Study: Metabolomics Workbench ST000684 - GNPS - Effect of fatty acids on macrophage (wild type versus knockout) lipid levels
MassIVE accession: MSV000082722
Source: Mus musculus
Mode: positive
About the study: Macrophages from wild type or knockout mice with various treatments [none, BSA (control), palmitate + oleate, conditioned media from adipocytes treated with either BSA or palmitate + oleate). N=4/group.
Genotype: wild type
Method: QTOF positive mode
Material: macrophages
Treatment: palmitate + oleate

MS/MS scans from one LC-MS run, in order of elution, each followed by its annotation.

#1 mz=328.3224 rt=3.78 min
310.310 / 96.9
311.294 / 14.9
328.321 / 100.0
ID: Ion formula C20H42NO2+; adduct and structure open.
Peaks:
  m/z 328.321 C20H42NO2+ (precursor)
  m/z 311.294 C20H39O2+
  m/z 310.310 C20H40NO+

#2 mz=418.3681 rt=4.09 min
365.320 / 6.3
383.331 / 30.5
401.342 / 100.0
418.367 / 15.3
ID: Ion formula C27H48NO2+; adduct and structure open. Likely class: Steroids and steroid derivatives.
Peaks:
  m/z 418.367 C27H48NO2+ (precursor)
  m/z 401.342 C27H45O2+
  m/z 383.331 C27H43O+
  m/z 365.320 C27H41+

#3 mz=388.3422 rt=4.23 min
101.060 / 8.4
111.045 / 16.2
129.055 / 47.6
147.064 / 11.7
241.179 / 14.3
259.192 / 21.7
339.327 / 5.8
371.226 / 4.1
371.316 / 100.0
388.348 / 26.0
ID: Ion formula C22H46NO4+; adduct and structure open. Likely class: Fatty Acyls.
Peaks:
  m/z 371.316 C22H43O4+
  m/z 259.192 C14H27O4+
  m/z 129.055 C6H9O3+
  m/z 111.045 C6H7O2+
  m/z 101.060 C5H9O2+

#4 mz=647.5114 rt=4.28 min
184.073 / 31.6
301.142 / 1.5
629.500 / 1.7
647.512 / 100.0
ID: Fragments are those of a sphingomyelin. Mass fits SM 30:1;O2, C35H71N2O6P, as [M+H]+. Only the total of carbons and double bonds is known.
Peaks:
  m/z 647.512 C35H72N2O6P+ (precursor)
  m/z 629.500 C35H70N2O5P+
  m/z 184.073 C5H15NO4P+

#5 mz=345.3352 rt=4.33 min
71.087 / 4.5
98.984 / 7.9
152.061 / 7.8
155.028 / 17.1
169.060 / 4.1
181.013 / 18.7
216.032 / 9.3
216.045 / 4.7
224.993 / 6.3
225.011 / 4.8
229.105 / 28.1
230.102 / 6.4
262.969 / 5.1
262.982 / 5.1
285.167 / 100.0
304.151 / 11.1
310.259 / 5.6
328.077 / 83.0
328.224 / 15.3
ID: No annotation.

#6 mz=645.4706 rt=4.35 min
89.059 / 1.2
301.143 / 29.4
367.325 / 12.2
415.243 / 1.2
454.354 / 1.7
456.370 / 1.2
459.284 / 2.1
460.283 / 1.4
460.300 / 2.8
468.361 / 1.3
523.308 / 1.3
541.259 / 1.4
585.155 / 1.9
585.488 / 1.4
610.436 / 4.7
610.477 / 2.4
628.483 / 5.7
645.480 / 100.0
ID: No annotation.

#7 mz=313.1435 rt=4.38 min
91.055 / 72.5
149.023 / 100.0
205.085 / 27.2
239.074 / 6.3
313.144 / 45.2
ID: Ion formula C19H21O4+; adduct and structure open. Likely class: Benzene and substituted derivatives.
Peaks:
  m/z 313.144 C19H21O4+ (precursor)
  m/z 205.085 C12H13O3+
  m/z 149.023 C8H5O3+
  m/z 91.055 C7H7+

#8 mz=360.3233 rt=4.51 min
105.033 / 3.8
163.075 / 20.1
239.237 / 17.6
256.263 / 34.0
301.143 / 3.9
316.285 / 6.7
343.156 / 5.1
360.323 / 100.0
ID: [M+Na]+ of FA 22:1 amide, C22H43NO. Another ion of the same compound would help confirm this.
Peaks:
  m/z 360.323 C22H43NNaO+ (precursor)
  m/z 256.263 C16H34NO+
  m/z 239.237 C16H31O+

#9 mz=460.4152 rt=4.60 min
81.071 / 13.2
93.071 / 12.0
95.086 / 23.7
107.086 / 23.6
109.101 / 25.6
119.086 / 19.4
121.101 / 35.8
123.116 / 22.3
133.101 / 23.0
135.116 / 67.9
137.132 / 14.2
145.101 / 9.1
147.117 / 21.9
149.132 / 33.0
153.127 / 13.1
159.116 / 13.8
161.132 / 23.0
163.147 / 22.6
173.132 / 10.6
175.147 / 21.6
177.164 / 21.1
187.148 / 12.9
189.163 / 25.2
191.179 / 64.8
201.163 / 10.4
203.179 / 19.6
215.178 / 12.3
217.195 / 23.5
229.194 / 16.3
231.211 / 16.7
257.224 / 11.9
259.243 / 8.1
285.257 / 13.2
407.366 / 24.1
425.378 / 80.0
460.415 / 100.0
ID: Likely formula C30H50O2 ([M+NH4]+, ion C30H54NO2+). Likely class: Prenol lipids.
Peaks:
  m/z 460.415 C30H54NO2+ (precursor)
  m/z 425.378 C30H49O+
  m/z 407.366 C30H47+
  m/z 285.257 C21H33+
  m/z 259.243 C19H31+
  m/z 231.211 C17H27+
  m/z 229.194 C17H25+
  m/z 217.195 C16H25+
  m/z 215.178 C16H23+
  m/z 203.179 C15H23+
  m/z 201.163 C15H21+
  m/z 191.179 C14H23+
  m/z 189.163 C14H21+
  m/z 187.148 C14H19+
  m/z 177.164 C13H21+
  m/z 175.147 C13H19+
  m/z 173.132 C13H17+
  m/z 163.147 C12H19+
  m/z 161.132 C12H17+
  m/z 159.116 C12H15+
  m/z 153.127 C10H17O+
  m/z 149.132 C11H17+
  m/z 147.117 C11H15+
  m/z 145.101 C11H13+
  m/z 137.132 C10H17+
  m/z 135.116 C10H15+
  m/z 133.101 C10H13+
  m/z 123.116 C9H15+
  m/z 121.101 C9H13+
  m/z 119.086 C9H11+
  m/z 109.101 C8H13+
  m/z 107.086 C8H11+
  m/z 95.086 C7H11+
  m/z 93.071 C7H9+
  m/z 81.071 C6H9+
Structure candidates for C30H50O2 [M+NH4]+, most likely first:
  diepoxysqualene, CC(=CCCC=C(C)CCC=C(C)CCC1OC1(C)C)CCC=C(C)CCC1OC1(C)C (0.21)
  CC(=CCCC=C(C)CCC1OC1(C)C)CCC=C(C)CCC=C(C)CCC1OC1(C)C (0.04)
  Lup-20(29)-ene-2alpha,3beta-diol, C=C(C)C1CCC2(C)CCC3(C)C(CCC4C5(C)CC(O)C(O)C(C)(C)C5CCC43C)C12 (0.03)
  other (0.72)

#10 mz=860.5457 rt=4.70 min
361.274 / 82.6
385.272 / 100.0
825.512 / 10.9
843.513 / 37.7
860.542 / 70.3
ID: Ion formula probably C48H79NO10P+.
Peaks:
  m/z 860.542 C48H79NO10P+ (precursor)
  m/z 843.513 C48H76O10P+
  m/z 361.274 C23H37O3+

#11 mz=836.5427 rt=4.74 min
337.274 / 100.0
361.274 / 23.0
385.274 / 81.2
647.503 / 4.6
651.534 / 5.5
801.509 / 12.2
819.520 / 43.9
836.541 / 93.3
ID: Likely formula C46H75O10P ([M+NH4]+, ion C46H79NO10P+). Likely class: Glycerophospholipids.
Peaks:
  m/z 836.541 C46H79NO10P+ (precursor)
  m/z 819.520 C46H76O10P+
  m/z 801.509 C46H74O9P+
  m/z 385.274 C25H37O3+
  m/z 361.274 C23H37O3+
  m/z 337.274 C21H37O3+

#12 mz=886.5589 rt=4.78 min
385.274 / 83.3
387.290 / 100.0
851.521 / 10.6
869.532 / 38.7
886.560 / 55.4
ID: Likely formula C50H77O10P ([M+NH4]+, ion C50H81NO10P+). Likely class: Glycerophospholipids.
Peaks:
  m/z 886.560 C50H81NO10P+ (precursor)
  m/z 869.532 C50H78O10P+
  m/z 851.521 C50H76O9P+
  m/z 387.290 C25H39O3+
  m/z 385.274 C25H37O3+

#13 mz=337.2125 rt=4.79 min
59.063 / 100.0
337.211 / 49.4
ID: No confident match or formula.

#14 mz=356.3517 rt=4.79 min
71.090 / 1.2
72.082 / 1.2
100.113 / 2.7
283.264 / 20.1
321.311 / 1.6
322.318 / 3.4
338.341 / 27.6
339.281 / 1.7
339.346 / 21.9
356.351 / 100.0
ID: Ion formula C22H46NO2+; adduct and structure open.
Peaks:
  m/z 356.351 C22H46NO2+ (precursor)
  m/z 338.341 C22H44NO+
  m/z 283.264 C18H35O2+
  m/z 100.113 C6H14N+
  m/z 72.082 C4H10N+
Structure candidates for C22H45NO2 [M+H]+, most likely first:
  2-(diethylamino)ethyl hexadecanoate, CCCCCCCCCCCCCCCC(=O)OCCN(CC)CC (0.10)
  other (0.90)

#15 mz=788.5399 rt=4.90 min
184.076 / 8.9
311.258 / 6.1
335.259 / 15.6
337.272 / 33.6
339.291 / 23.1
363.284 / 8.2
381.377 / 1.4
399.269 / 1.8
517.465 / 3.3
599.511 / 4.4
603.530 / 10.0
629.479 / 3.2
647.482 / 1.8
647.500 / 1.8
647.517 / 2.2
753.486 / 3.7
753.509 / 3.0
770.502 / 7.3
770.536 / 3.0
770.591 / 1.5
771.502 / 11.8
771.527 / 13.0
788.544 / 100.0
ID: Ion formula C42H79NO10P+; adduct and structure open. Likely class: Glycerophospholipids.
Peaks:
  m/z 788.544 C42H79NO10P+ (precursor)
  m/z 770.536 C42H77NO9P+
  m/z 753.509 C42H74O9P+
  m/z 647.517 C40H72O4P+
  m/z 647.500 C36H72O7P+
  m/z 647.482 C39H68O5P+
  m/z 629.479 C39H65O6+
  m/z 399.269 C29H35O+
  m/z 339.291 C24H37N+•
  m/z 337.272 C21H37O3+
  m/z 335.259 C21H35O3+
  m/z 311.258 C19H35O3+
  m/z 184.076 C12H10NO+

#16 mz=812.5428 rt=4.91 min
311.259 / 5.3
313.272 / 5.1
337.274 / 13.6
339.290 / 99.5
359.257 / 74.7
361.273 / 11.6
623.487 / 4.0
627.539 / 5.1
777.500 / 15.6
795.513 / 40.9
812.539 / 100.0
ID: Ion formula probably C44H79NO10P+.
Peaks:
  m/z 812.539 C44H79NO10P+ (precursor)
  m/z 795.513 C44H76O10P+
  m/z 623.487 C37H67O7+
  m/z 361.273 C23H37O3+
  m/z 359.257 C23H35O3+
  m/z 339.290 C21H39O3+
  m/z 337.274 C21H37O3+
  m/z 313.272 C19H37O3+
  m/z 311.259 C19H35O3+

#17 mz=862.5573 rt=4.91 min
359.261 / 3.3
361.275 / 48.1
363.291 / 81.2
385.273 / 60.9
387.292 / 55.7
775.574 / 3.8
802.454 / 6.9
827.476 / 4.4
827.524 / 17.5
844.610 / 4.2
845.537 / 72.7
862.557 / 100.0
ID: Ion formula C48H81NO10P+; adduct and structure open. Likely class: Glycerophospholipids.
Peaks:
  m/z 862.557 C48H81NO10P+ (precursor)
  m/z 845.537 C48H78O10P+
  m/z 827.524 C48H76O9P+
  m/z 387.292 C28H37N+•
  m/z 363.291 C23H39O3+
  m/z 361.275 C23H37O3+

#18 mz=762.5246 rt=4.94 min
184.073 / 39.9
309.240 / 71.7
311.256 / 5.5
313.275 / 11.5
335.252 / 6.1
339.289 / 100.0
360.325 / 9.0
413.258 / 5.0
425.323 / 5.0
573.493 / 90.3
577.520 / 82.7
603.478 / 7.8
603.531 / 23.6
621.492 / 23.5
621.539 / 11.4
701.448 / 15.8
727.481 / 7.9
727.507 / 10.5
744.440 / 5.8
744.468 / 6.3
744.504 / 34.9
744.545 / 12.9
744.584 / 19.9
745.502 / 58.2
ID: phosphatidylserine; PS 34:1; C40H76NO10P; [M+H]+. Only the total of carbons and double bonds is known.
Peaks:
  m/z 745.502 C40H74O10P+
  m/z 621.539 C39H74O3P+
  m/z 603.531 C39H71O4+
  m/z 577.520 C37H69O4+
  m/z 425.323 C25H45O5+
  m/z 360.325 C24H42NO+
  m/z 339.289 C21H39O3+
  m/z 313.275 C19H37O3+
